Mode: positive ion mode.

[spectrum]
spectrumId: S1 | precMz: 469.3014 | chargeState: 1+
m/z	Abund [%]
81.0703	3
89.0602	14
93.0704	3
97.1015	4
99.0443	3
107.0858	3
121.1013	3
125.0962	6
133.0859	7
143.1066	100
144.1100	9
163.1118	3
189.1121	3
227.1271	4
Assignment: Composition C22H45O10+; not identified further. Likely class: Fatty Acyls. RT = 3.9 min.
Peak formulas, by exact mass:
- m/z 227.1271 C12H19O4+
- m/z 143.1066 C8H15O2+
- m/z 125.0962 C8H13O+
- m/z 97.1015 C7H13+
- m/z 89.0602 C4H9O2+

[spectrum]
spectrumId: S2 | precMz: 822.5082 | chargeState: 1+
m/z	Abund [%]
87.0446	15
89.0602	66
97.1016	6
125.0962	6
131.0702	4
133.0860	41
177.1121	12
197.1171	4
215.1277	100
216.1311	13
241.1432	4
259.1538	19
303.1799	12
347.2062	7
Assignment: Likely formula C37H72O18 ([M+NH4]+, ion C37H76NO18+). RT = 3.6 min.
Peak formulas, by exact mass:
- m/z 347.2062 C17H31O7+
- m/z 303.1799 C15H27O6+
- m/z 259.1538 C13H23O5+
- m/z 241.1432 C13H21O4+
- m/z 215.1277 C11H19O4+
- m/z 125.0962 C8H13O+
- m/z 97.1016 C7H13+
- m/z 89.0602 C4H9O2+
- m/z 87.0446 C4H7O2+
Candidates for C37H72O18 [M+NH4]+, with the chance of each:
- O=C(O)CCCCCCCC(=O)OCCOCCOCCOCCOCCOCCOCCOCCOCCOCCOCCOCCOCCOCCO (in silico) 0.17
- none of these 0.83

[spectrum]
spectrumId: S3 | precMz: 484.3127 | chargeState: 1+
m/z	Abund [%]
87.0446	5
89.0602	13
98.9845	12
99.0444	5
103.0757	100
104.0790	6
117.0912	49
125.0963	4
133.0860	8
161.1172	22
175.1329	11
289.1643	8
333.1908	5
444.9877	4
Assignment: Likely formula C22H42O10 ([M+NH4]+, ion C22H46NO10+). RT = 4.2 min.
Peak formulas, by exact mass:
- m/z 175.1329 C9H19O3+
- m/z 161.1172 C8H17O3+
- m/z 125.0963 C8H13O+
- m/z 117.0912 C6H13O2+
- m/z 103.0757 C5H11O2+
- m/z 99.0444 C5H7O2+
- m/z 89.0602 C4H9O2+
- m/z 87.0446 C4H7O2+

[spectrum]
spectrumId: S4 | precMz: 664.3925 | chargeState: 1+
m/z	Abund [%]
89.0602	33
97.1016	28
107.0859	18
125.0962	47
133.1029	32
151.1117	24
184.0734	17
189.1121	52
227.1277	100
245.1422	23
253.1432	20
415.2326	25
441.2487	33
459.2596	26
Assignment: Composition C32H58NO13+; not identified further. RT = 4.7 min.
Peak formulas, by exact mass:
- m/z 459.2596 C23H39O9+
- m/z 441.2487 C23H37O8+
- m/z 415.2326 C21H35O8+
- m/z 253.1432 C14H21O4+
- m/z 245.1422 C15H19NO2+•
- m/z 227.1277 C12H19O4+
- m/z 189.1121 C9H17O4+
- m/z 184.0734 C9H12O4+•
- m/z 151.1117 C10H15O+
- m/z 125.0962 C8H13O+
- m/z 107.0859 C8H11+
- m/z 97.1016 C7H13+
- m/z 89.0602 C4H9O2+

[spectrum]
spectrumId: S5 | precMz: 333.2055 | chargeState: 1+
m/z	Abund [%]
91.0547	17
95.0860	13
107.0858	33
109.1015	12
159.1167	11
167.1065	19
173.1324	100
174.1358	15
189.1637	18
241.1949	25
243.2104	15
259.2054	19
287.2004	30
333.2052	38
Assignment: Composition C20H29O4+; not identified further. Likely class: Prenol lipids. RT = 4.3 min.
Peak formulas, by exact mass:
- m/z 333.2052 C20H29O4+ (precursor)
- m/z 287.2004 C19H27O2+
- m/z 259.2054 C18H27O+
- m/z 243.2104 C18H27+
- m/z 241.1949 C18H25+
- m/z 189.1637 C14H21+
- m/z 173.1324 C13H17+
- m/z 167.1065 C10H15O2+
- m/z 159.1167 C12H15+
- m/z 109.1015 C8H13+
- m/z 107.0858 C8H11+
- m/z 95.0860 C7H11+
- m/z 91.0547 C7H7+

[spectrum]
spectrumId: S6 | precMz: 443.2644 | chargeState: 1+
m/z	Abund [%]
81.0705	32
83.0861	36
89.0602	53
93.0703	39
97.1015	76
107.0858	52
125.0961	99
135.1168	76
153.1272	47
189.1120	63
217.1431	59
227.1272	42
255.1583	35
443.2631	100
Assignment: Composition C23H39O8+; not identified further. Possibly formed in the source. RT = 4.5 min.
Peak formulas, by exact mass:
- m/z 443.2631 C23H39O8+ (precursor)
- m/z 255.1583 C14H23O4+
- m/z 227.1272 C12H19O4+
- m/z 217.1431 C11H21O4+
- m/z 189.1120 C9H17O4+
- m/z 153.1272 C10H17O+
- m/z 135.1168 C10H15+
- m/z 125.0961 C8H13O+
- m/z 107.0858 C8H11+
- m/z 97.1015 C7H13+
- m/z 93.0703 C7H9+
- m/z 89.0602 C4H9O2+
- m/z 83.0861 C6H11+
- m/z 81.0705 C6H9+

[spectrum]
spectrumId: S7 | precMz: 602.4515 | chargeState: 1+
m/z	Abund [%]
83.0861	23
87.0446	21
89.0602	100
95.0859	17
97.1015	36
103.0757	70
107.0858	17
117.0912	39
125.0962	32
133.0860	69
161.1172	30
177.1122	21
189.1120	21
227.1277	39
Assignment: Likely formula C29H60O11 ([M+NH4]+, ion C29H64NO11+). RT = 4.3 min.
Peak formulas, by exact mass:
- m/z 227.1277 C12H19O4+
- m/z 189.1120 C9H17O4+
- m/z 161.1172 C8H17O3+
- m/z 125.0962 C8H13O+
- m/z 117.0912 C6H13O2+
- m/z 107.0858 C8H11+
- m/z 103.0757 C5H11O2+
- m/z 97.1015 C7H13+
- m/z 95.0859 C7H11+
- m/z 89.0602 C4H9O2+
- m/z 87.0446 C4H7O2+
- m/z 83.0861 C6H11+
Candidates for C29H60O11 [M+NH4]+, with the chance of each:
- CCCCCCCCCCCCC(OO)OCCOCCOCCOCCOCCOCCOCCOCCO 0.06
- OCCCCCCCCCCCOCCOCCOCCOCCOCCOCCOCCOCCOCCO (in silico) 0.05
- CCCCCCCCCC(O)COCCOCCOCCOCCOCCOCCOCCOCCOCCO 0.05
- none of these 0.84

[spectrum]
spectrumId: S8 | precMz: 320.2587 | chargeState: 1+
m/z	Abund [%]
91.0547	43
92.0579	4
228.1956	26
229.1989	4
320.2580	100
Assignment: Likely formula C20H34NO2 ([M]+, ion C20H34NO2+). RT = 3.7 min.
Peak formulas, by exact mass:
- m/z 320.2580 C20H34NO2+ (precursor)
- m/z 228.1956 C13H26NO2+
- m/z 91.0547 C7H7+
Candidates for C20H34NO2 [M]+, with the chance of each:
- C[N+](C)(CCCCCCCCCCC(=O)O)Cc1ccccc1 (in silico) 0.21
- none of these 0.79

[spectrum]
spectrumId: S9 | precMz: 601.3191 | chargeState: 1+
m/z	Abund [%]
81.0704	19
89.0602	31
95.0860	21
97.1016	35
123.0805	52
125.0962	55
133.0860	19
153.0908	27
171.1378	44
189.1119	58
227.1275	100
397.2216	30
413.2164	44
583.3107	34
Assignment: Likely formula C30H48O12 ([M+H]+, ion C30H49O12+). RT = 4.8 min.
Peak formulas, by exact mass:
- m/z 583.3107 C30H47O11+
- m/z 413.2164 C21H33O8+
- m/z 397.2216 C21H33O7+
- m/z 227.1275 C12H19O4+
- m/z 189.1119 C9H17O4+
- m/z 171.1378 C10H19O2+
- m/z 153.0908 C9H13O2+
- m/z 125.0962 C8H13O+
- m/z 123.0805 C8H11O+
- m/z 97.1016 C7H13+
- m/z 95.0860 C7H11+
- m/z 89.0602 C4H9O2+
- m/z 81.0704 C6H9+

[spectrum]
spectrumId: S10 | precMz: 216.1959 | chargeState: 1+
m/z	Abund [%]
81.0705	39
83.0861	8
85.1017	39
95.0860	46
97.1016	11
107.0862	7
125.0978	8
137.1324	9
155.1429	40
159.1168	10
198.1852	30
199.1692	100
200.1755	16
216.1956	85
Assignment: Composition C12H26NO2+; not identified further. Likely class: Organonitrogen compounds. RT = 4.2 min.
Peak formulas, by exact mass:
- m/z 216.1956 C12H26NO2+ (precursor)
- m/z 199.1692 C12H23O2+
- m/z 198.1852 C12H24NO+
- m/z 155.1429 C10H19O+
- m/z 137.1324 C10H17+
- m/z 107.0862 C8H11+
- m/z 97.1016 C7H13+
- m/z 95.0860 C7H11+
- m/z 85.1017 C6H13+
- m/z 83.0861 C6H11+
- m/z 81.0705 C6H9+

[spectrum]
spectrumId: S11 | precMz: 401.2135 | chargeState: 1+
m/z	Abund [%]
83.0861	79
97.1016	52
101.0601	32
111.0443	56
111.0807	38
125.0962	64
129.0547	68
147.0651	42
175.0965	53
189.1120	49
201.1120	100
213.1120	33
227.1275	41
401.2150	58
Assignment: Composition C20H33O8+; not identified further. RT = 4.8 min.
Peak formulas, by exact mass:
- m/z 401.2150 C20H33O8+ (precursor)
- m/z 227.1275 C12H19O4+
- m/z 213.1120 C11H17O4+
- m/z 201.1120 C10H17O4+
- m/z 189.1120 C9H17O4+
- m/z 175.0965 C8H15O4+
- m/z 147.0651 C6H11O4+
- m/z 129.0547 C6H9O3+
- m/z 125.0962 C8H13O+
- m/z 111.0807 C7H11O+
- m/z 111.0443 C6H7O2+
- m/z 101.0601 C5H9O2+
- m/z 97.1016 C7H13+
- m/z 83.0861 C6H11+

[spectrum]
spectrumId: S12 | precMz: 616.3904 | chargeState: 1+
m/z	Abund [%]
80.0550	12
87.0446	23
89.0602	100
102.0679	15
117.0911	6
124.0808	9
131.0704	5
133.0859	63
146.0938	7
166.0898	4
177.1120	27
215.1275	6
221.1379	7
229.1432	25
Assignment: Likely formula C28H54O13 ([M+NH4]+, ion C28H58NO13+). RT = 3.8 min.
Peak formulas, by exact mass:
- m/z 229.1432 C12H21O4+
- m/z 221.1379 C10H21O5+
- m/z 215.1275 C11H19O4+
- m/z 131.0704 C6H11O3+
- m/z 117.0911 C6H13O2+
- m/z 89.0602 C4H9O2+
- m/z 87.0446 C4H7O2+
Candidates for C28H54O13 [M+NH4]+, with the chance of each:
- O=C(O)CCCCCCCCC(=O)OCCOCCOCCOCCOCCOCCOCCOCCOCCO (in silico) 0.13
- none of these 0.87

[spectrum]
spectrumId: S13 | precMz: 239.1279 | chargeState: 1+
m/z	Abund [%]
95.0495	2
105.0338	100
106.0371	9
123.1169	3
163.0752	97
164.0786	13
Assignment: Likely formula C13H18O4 ([M+H]+, ion C13H19O4+). Likely class: Benzene and substituted derivatives. RT = 3.7 min.
Peak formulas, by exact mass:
- m/z 163.0752 C10H11O2+
- m/z 105.0338 C7H5O+

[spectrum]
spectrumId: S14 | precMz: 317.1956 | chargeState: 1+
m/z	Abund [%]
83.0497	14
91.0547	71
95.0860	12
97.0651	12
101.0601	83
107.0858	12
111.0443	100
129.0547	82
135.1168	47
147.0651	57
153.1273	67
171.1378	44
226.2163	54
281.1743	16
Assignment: Likely formula C16H28O6 ([M+H]+, ion C16H29O6+). RT = 4.3 min.
Peak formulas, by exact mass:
- m/z 281.1743 C16H25O4+
- m/z 171.1378 C10H19O2+
- m/z 153.1273 C10H17O+
- m/z 147.0651 C6H11O4+
- m/z 135.1168 C10H15+
- m/z 129.0547 C6H9O3+
- m/z 111.0443 C6H7O2+
- m/z 107.0858 C8H11+
- m/z 101.0601 C5H9O2+
- m/z 97.0651 C6H9O+
- m/z 95.0860 C7H11+
- m/z 91.0547 C7H7+
- m/z 83.0497 C5H7O+

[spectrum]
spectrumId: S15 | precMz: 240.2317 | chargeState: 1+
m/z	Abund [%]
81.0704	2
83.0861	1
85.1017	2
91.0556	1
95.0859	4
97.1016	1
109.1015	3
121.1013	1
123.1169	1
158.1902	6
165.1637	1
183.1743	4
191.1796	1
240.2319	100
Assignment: Composition C15H30NO+; not identified further. Possibly formed in the source. RT = 4.5 min.
Peak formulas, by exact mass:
- m/z 240.2319 C15H30NO+ (precursor)
- m/z 191.1796 C14H23+
- m/z 183.1743 C12H23O+
- m/z 165.1637 C12H21+
- m/z 158.1902 C10H24N+
- m/z 123.1169 C9H15+
- m/z 121.1013 C9H13+
- m/z 109.1015 C8H13+
- m/z 97.1016 C7H13+
- m/z 95.0859 C7H11+
- m/z 85.1017 C6H13+
- m/z 83.0861 C6H11+
- m/z 81.0704 C6H9+

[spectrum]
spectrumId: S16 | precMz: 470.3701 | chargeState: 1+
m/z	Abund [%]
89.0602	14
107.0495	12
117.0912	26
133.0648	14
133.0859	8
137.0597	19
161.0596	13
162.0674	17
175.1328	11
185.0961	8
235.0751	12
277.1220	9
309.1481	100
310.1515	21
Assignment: Not annotated. RT = 3.6 min

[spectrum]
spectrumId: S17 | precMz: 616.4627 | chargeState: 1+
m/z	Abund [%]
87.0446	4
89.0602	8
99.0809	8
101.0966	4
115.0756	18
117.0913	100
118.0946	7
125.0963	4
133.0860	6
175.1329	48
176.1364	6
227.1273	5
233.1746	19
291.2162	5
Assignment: PPG (10), CC(O)COC(C)COC(C)COC(C)COC(C)COC(C)COC(C)COC(C)COC(C)COC(C)CO or a close isomer (C30H62O11, [M+NH4]+). Likely class: Organooxygen compounds. RT = 4.6 min.
Peak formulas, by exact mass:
- m/z 291.2162 C15H31O5+
- m/z 233.1746 C12H25O4+
- m/z 227.1273 C12H19O4+
- m/z 175.1329 C9H19O3+
- m/z 117.0913 C6H13O2+
- m/z 115.0756 C6H11O2+
- m/z 101.0966 C6H13O+
- m/z 99.0809 C6H11O+
- m/z 89.0602 C4H9O2+
Candidates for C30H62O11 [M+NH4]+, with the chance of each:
- PPG (10), CC(O)COC(C)COC(C)COC(C)COC(C)COC(C)COC(C)COC(C)COC(C)COC(C)CO 0.47
- CC(O)COC(C)COC(C)COC(C)COC(C)COCC(C)OCC(C)OCC(C)OCC(C)OCC(C)O 0.10
- none of these 0.43

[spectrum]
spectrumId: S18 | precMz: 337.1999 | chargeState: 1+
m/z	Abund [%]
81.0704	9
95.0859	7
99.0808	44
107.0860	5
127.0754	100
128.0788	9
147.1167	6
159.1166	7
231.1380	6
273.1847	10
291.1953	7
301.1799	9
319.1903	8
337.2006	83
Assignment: Likely formula C19H28O5 ([M+H]+, ion C19H29O5+). RT = 3.9 min.
Peak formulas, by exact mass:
- m/z 337.2006 C19H29O5+ (precursor)
- m/z 319.1903 C19H27O4+
- m/z 301.1799 C19H25O3+
- m/z 291.1953 C18H27O3+
- m/z 273.1847 C18H25O2+
- m/z 231.1380 C15H19O2+
- m/z 159.1166 C12H15+
- m/z 147.1167 C11H15+
- m/z 127.0754 C7H11O2+
- m/z 107.0860 C8H11+
- m/z 99.0808 C6H11O+
- m/z 95.0859 C7H11+
- m/z 81.0704 C6H9+

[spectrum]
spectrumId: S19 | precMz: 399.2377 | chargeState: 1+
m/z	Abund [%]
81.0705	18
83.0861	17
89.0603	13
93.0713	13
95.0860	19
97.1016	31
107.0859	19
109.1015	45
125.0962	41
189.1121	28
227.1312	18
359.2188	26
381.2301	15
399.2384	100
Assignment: Composition C21H35O7+; not identified further. RT = 4.5 min.
Peak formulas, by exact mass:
- m/z 399.2384 C21H35O7+ (precursor)
- m/z 381.2301 C21H33O6+
- m/z 189.1121 C9H17O4+
- m/z 125.0962 C8H13O+
- m/z 109.1015 C8H13+
- m/z 107.0859 C8H11+
- m/z 97.1016 C7H13+
- m/z 95.0860 C7H11+
- m/z 89.0603 C4H9O2+
- m/z 83.0861 C6H11+
- m/z 81.0705 C6H9+

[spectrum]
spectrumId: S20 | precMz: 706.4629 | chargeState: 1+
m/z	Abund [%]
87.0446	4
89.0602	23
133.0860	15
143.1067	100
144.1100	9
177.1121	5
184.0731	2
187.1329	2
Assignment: Likely formula C32H64O15 ([M+NH4]+, ion C32H68NO15+). RT = 4.0 min.
Peak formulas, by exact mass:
- m/z 143.1067 C8H15O2+
- m/z 89.0602 C4H9O2+
- m/z 87.0446 C4H7O2+
Candidates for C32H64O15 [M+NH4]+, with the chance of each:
- CCCCCC(=O)OCCOCCOCCOCCOCCOCCOCCOCCOCCOCCOCCOCCOCCO (in silico) 0.18
- none of these 0.82

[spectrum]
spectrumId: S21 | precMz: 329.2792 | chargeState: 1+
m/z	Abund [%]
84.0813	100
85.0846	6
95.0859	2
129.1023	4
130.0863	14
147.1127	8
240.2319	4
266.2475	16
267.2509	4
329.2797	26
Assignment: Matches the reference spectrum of Lauroyl Lysine. Formula C18H36N2O3, ion [M+H]+, structure CCCCCCCCCCCC(=O)NCCCCC(N)C(=O)O. Alternative with the same formula: Lys-C12:0. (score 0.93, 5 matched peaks). RT = 4.3 min.
Peak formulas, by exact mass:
- m/z 329.2797 C18H37N2O3+ (precursor)
- m/z 266.2475 C17H32NO+
- m/z 147.1127 C6H15N2O2+
- m/z 130.0863 C6H12NO2+
- m/z 129.1023 C6H13N2O+
- m/z 84.0813 C5H10N+

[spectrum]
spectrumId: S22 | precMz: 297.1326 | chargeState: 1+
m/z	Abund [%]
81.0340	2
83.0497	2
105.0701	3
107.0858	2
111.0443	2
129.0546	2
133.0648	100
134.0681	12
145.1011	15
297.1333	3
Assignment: Likely formula C15H20O6 ([M+H]+, ion C15H21O6+). RT = 4.6 min.
Peak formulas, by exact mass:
- m/z 297.1333 C15H21O6+ (precursor)
- m/z 145.1011 C11H13+
- m/z 133.0648 C9H9O+

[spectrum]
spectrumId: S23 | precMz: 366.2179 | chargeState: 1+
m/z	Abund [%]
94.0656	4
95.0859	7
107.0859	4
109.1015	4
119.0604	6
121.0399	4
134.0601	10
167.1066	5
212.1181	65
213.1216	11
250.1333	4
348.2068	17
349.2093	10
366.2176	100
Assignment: Best ion formula, uncertain: C22H28N3O2+. RT = 4.4 min.
Peak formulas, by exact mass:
- m/z 366.2176 C22H28N3O2+ (precursor)
- m/z 348.2068 C22H26N3O+
- m/z 250.1333 C16H16N3+
- m/z 212.1181 C13H14N3+
- m/z 167.1066 C10H15O2+
- m/z 134.0601 C8H8NO+
- m/z 121.0399 C6H5N2O+
- m/z 119.0604 C7H7N2+
- m/z 109.1015 C8H13+
- m/z 107.0859 C8H11+
- m/z 95.0859 C7H11+
- m/z 94.0656 C6H8N+

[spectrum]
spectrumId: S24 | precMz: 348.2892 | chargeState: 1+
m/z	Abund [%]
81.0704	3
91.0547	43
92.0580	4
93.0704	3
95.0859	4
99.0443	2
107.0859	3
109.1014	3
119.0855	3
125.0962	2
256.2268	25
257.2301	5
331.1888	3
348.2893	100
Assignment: Likely formula C22H38NO2 ([M]+, ion C22H38NO2+). RT = 4.3 min.
Peak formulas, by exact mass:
- m/z 348.2893 C22H38NO2+ (precursor)
- m/z 256.2268 C15H30NO2+
- m/z 125.0962 C8H13O+
- m/z 119.0855 C9H11+
- m/z 109.1014 C8H13+
- m/z 107.0859 C8H11+
- m/z 99.0443 C5H7O2+
- m/z 95.0859 C7H11+
- m/z 93.0704 C7H9+
- m/z 91.0547 C7H7+
- m/z 81.0704 C6H9+
Candidates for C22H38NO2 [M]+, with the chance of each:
- C[N+](C)(CCCCCCCCCCCCC(=O)O)Cc1ccccc1 (in silico) 0.19
- none of these 0.81

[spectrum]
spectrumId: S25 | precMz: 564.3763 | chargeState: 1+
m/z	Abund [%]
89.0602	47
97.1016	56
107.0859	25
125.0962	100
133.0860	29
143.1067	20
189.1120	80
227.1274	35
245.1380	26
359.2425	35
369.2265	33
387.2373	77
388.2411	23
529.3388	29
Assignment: Likely formula C28H50O10 ([M+NH4]+, ion C28H54NO10+). RT = 4.7 min.
Peak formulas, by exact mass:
- m/z 529.3388 C28H49O9+
- m/z 387.2373 C20H35O7+
- m/z 359.2425 C19H35O6+
- m/z 245.1380 C12H21O5+
- m/z 227.1274 C12H19O4+
- m/z 189.1120 C9H17O4+
- m/z 143.1067 C8H15O2+
- m/z 125.0962 C8H13O+
- m/z 107.0859 C8H11+
- m/z 97.1016 C7H13+
- m/z 89.0602 C4H9O2+

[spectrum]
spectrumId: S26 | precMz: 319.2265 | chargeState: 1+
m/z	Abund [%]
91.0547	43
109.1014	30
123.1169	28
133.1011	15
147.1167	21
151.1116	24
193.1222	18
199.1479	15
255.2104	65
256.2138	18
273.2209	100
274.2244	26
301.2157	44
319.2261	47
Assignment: Composition C20H31O3+; not identified further. Likely class: Prenol lipids. RT = 4.4 min.
Peak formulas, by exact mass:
- m/z 319.2261 C20H31O3+ (precursor)
- m/z 301.2157 C20H29O2+
- m/z 273.2209 C19H29O+
- m/z 255.2104 C19H27+
- m/z 199.1479 C15H19+
- m/z 193.1222 C12H17O2+
- m/z 151.1116 C10H15O+
- m/z 147.1167 C11H15+
- m/z 123.1169 C9H15+
- m/z 109.1014 C8H13+
- m/z 91.0547 C7H7+

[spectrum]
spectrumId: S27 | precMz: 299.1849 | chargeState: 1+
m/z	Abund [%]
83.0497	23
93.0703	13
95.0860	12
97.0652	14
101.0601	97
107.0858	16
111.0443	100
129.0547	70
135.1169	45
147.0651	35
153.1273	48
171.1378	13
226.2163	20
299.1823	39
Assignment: Composition C16H27O5+; not identified further. RT = 4.3 min.
Peak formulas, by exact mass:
- m/z 299.1823 C16H27O5+ (precursor)
- m/z 171.1378 C10H19O2+
- m/z 153.1273 C10H17O+
- m/z 147.0651 C6H11O4+
- m/z 135.1169 C10H15+
- m/z 129.0547 C6H9O3+
- m/z 111.0443 C6H7O2+
- m/z 107.0858 C8H11+
- m/z 101.0601 C5H9O2+
- m/z 97.0652 C6H9O+
- m/z 95.0860 C7H11+
- m/z 93.0703 C7H9+
- m/z 83.0497 C5H7O+

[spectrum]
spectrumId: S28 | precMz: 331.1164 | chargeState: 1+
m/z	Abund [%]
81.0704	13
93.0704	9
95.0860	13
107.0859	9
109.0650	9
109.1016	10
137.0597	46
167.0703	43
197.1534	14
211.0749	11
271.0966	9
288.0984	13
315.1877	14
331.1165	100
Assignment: Composition C18H19O6+; not identified further. RT = 3.9 min.
Peak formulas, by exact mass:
- m/z 331.1165 C18H19O6+ (precursor)
- m/z 288.0984 C16H16O5+•
- m/z 271.0966 C16H15O4+
- m/z 211.0749 C14H11O2+
- m/z 167.0703 C9H11O3+
- m/z 137.0597 C8H9O2+
- m/z 109.1016 C8H13+
- m/z 109.0650 C7H9O+
- m/z 107.0859 C8H11+
- m/z 95.0860 C7H11+
- m/z 93.0704 C7H9+
- m/z 81.0704 C6H9+

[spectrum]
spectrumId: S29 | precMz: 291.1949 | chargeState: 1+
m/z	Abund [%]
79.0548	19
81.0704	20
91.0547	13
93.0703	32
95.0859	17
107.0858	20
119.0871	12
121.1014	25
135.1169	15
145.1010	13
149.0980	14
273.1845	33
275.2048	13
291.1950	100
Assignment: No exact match. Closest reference: 8-[3-oxo-2-[(E)-pent-2-enyl]cyclopenten-1-yl]octanoic acid, CCC=CCC1=C(CCCCCCCC(=O)O)CCC1=O ([M+H]+ 293.2111), shifted by -2.0157 (-H2). (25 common, 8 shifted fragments) Formula C18H26O3, [M+H]+. The link is tentative. RT = 4.5 min.
Peak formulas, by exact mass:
- m/z 291.1950 C18H27O3+ (precursor)
- m/z 273.1845 C18H25O2+
- m/z 145.1010 C11H13+
- m/z 135.1169 C10H15+
- m/z 121.1014 C9H13+
- m/z 107.0858 C8H11+
- m/z 95.0859 C7H11+
- m/z 93.0703 C7H9+
- m/z 91.0547 C7H7+
- m/z 81.0704 C6H9+
- m/z 79.0548 C6H7+

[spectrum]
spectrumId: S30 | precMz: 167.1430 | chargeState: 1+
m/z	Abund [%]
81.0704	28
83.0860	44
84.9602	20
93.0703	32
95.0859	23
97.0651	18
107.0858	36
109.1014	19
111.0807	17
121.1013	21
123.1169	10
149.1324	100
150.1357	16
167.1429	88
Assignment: Composition C11H19O+; not identified further. RT = 4.2 min.
Peak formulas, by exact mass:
- m/z 167.1429 C11H19O+ (precursor)
- m/z 149.1324 C11H17+
- m/z 123.1169 C9H15+
- m/z 121.1013 C9H13+
- m/z 111.0807 C7H11O+
- m/z 109.1014 C8H13+
- m/z 107.0858 C8H11+
- m/z 97.0651 C6H9O+
- m/z 95.0859 C7H11+
- m/z 93.0703 C7H9+
- m/z 83.0860 C6H11+
- m/z 81.0704 C6H9+

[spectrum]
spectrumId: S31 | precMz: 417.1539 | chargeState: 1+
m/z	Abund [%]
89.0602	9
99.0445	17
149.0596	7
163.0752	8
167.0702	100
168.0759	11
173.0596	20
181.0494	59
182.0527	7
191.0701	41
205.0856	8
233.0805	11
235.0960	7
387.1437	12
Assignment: Composition C22H25O8+; not identified further. RT = 3.7 min.
Peak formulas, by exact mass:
- m/z 387.1437 C21H23O7+
- m/z 235.0960 C13H15O4+
- m/z 233.0805 C13H13O4+
- m/z 205.0856 C12H13O3+
- m/z 191.0701 C11H11O3+
- m/z 181.0494 C9H9O4+
- m/z 173.0596 C11H9O2+
- m/z 167.0702 C9H11O3+
- m/z 163.0752 C10H11O2+
- m/z 149.0596 C9H9O2+
- m/z 99.0445 C5H7O2+
- m/z 89.0602 C4H9O2+

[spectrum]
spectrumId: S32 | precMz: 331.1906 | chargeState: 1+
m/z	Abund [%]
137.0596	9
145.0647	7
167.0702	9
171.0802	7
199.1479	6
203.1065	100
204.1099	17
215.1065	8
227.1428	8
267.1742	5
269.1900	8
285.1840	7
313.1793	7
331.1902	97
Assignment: Composition C20H27O4+; not identified further. RT = 4.0 min.
Peak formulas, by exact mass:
- m/z 331.1902 C20H27O4+ (precursor)
- m/z 313.1793 C20H25O3+
- m/z 285.1840 C19H25O2+
- m/z 269.1900 C19H25O+
- m/z 267.1742 C19H23O+
- m/z 227.1428 C16H19O+
- m/z 215.1065 C14H15O2+
- m/z 203.1065 C13H15O2+
- m/z 199.1479 C15H19+
- m/z 171.0802 C12H11O+
- m/z 167.0702 C9H11O3+
- m/z 145.0647 C10H9O+
- m/z 137.0596 C8H9O2+

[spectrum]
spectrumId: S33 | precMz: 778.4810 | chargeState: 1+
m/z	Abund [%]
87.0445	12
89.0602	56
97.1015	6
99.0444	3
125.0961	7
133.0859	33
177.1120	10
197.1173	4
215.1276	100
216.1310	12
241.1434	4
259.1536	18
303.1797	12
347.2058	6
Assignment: Likely formula C35H68O17 ([M+NH4]+, ion C35H72NO17+). RT = 3.6 min.
Peak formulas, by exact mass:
- m/z 347.2058 C17H31O7+
- m/z 303.1797 C15H27O6+
- m/z 259.1536 C13H23O5+
- m/z 241.1434 C13H21O4+
- m/z 215.1276 C11H19O4+
- m/z 125.0961 C8H13O+
- m/z 97.1015 C7H13+
- m/z 89.0602 C4H9O2+
- m/z 87.0445 C4H7O2+
Candidates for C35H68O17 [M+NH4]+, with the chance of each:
- O=C(O)CCCCCCCC(=O)OCCOCCOCCOCCOCCOCCOCCOCCOCCOCCOCCOCCOCCO (in silico) 0.22
- none of these 0.78

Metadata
Species: Homo sapiens
Instrument: Q Exactive
Preparation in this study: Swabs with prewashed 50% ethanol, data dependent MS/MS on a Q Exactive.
Material: skin or object surface swab
Extract: 50% ethanol swab
Project: MS Group 4 Person 4.1 through 4.4
